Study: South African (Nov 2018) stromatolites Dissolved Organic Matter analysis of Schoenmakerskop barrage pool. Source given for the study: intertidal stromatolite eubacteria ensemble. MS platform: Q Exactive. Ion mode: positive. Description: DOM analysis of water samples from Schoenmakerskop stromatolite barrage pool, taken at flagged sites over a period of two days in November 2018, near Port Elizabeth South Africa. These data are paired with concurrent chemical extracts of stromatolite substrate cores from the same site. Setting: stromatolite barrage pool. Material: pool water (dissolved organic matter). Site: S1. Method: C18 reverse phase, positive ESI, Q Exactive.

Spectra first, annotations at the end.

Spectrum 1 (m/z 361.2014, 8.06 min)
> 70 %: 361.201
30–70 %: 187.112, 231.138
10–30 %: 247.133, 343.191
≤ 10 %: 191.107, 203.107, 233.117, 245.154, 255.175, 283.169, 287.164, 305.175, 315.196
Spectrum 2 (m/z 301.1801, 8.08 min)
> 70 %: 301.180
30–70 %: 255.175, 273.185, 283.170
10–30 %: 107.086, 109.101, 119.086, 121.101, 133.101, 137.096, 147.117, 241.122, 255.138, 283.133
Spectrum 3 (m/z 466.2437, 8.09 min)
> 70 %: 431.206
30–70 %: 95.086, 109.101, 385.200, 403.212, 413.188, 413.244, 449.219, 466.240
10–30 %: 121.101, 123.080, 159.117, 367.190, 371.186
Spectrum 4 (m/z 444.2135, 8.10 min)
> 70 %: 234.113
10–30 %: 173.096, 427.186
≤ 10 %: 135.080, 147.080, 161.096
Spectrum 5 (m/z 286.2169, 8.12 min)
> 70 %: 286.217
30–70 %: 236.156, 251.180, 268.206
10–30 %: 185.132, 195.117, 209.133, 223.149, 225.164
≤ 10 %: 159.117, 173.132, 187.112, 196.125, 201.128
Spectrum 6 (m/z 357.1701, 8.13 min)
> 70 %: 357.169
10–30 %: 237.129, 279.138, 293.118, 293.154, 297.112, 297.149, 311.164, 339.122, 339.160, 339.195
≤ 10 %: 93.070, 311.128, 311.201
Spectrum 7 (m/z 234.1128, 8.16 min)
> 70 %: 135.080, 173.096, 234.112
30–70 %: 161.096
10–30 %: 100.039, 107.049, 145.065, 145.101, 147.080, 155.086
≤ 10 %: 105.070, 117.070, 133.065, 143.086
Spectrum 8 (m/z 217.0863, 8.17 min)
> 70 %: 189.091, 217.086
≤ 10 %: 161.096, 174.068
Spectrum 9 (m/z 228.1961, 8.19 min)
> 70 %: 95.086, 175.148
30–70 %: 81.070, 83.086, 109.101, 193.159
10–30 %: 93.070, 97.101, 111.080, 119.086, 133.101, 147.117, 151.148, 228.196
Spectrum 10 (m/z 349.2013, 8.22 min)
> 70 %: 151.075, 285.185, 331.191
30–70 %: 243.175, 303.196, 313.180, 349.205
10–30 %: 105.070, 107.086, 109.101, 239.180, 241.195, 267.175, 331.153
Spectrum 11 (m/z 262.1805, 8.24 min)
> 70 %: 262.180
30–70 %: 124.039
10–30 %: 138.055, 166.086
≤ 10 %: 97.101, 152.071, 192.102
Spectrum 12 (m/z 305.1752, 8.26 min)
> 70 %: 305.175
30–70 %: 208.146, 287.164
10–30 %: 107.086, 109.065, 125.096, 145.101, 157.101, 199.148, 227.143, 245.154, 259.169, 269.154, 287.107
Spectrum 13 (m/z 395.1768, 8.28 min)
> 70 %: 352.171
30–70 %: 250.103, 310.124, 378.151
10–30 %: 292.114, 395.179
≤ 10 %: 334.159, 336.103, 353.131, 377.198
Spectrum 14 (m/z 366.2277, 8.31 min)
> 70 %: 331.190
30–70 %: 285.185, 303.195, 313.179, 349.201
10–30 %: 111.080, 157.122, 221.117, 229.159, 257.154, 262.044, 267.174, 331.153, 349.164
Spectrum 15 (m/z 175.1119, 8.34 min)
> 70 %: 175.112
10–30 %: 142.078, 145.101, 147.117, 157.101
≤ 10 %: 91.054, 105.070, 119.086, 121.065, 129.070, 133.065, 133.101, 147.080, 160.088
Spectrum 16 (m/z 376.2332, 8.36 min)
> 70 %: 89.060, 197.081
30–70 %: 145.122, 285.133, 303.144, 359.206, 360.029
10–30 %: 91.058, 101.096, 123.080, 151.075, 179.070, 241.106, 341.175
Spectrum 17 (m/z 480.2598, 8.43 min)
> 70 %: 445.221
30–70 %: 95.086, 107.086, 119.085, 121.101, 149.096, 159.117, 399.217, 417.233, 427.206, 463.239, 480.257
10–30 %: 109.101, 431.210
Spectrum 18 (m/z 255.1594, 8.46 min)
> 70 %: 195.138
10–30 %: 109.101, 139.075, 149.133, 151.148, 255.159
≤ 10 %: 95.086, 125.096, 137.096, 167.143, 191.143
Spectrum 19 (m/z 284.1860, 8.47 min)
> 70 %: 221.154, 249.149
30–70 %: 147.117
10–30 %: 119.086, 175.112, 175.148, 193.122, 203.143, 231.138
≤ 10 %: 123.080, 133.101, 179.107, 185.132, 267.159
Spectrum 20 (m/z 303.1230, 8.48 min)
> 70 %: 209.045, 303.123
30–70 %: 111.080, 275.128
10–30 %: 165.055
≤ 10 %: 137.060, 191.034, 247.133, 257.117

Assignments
1 (361.2014): Ion formula C21H29O5+; adduct and structure open.
2 (301.1801): Ion formula C19H25O3+; adduct and structure open. Estimated probability 0.99.
3 (466.2437): Ion C24H36NO8+, likely [M+NH4]+ of C24H32O8; structure open. Estimated probability 0.96.
4 (444.2135): Ion formula C23H30N3O6+; adduct and structure open. Class: Benzene and substituted derivatives. Estimated probability 1.00.
5 (286.2169): Ion formula C19H28NO+; adduct and structure open. Estimated probability 0.91.
Structure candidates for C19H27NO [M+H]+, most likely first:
  CC12C=CC(O)CC1=CC=C1C2CCC2(C)C(N)CCC12, p=17%
  CC12C=CC(N)CC1=CC=C1C2CCC2(C)C(O)CCC12, p=6%
  something else, p=77%
6 (357.1701): Ion formula C21H25O5+; adduct and structure open.
7 (234.1128): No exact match. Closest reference: Metaxalone, Cc1cc(C)cc(OCC2CNC(=O)O2)c1 ([M+H]+ 222.1125), shifted by +12.0000 (+C). That gives C13H15NO3 ([M+H]+). Treat the relationship as a lead only. Possibly an in-source product of 4.
8 (217.0863): Ion formula C13H13O3+; adduct and structure open.
9 (228.1961): Ion formula C13H26NO2+; adduct and structure open.
10 (349.2013): Unassigned.
11 (262.1805): Ion formula C16H24NO2+; adduct and structure open.
12 (305.1752): Ion formula C18H25O4+; adduct and structure open. Estimated probability 0.99.
13 (395.1768): Ion C23H24FN2O3+, likely [M+H]+ of C23H23FN2O3; structure open. Class: Pyrroles.
14 (366.2277): Ion C20H32NO5+, likely [M+NH4]+ of C20H28O5; structure open.
15 (175.1119): Ion formula C12H15O+; adduct and structure open. Estimated probability 1.00.
16 (376.2332): Ion C18H34NO7+, likely [M+NH4]+ of C18H30O7; structure open.
17 (480.2598): Ion C25H38NO8+, likely [M+NH4]+ of C25H34O8; structure open. Estimated probability 0.95.
18 (255.1594): Ion formula C14H23O4+; adduct and structure open. Estimated probability 0.99.
19 (284.1860): Ion formula C15H26NO4+; adduct and structure open.
20 (303.1230): Ion formula C17H19O5+; adduct and structure open.
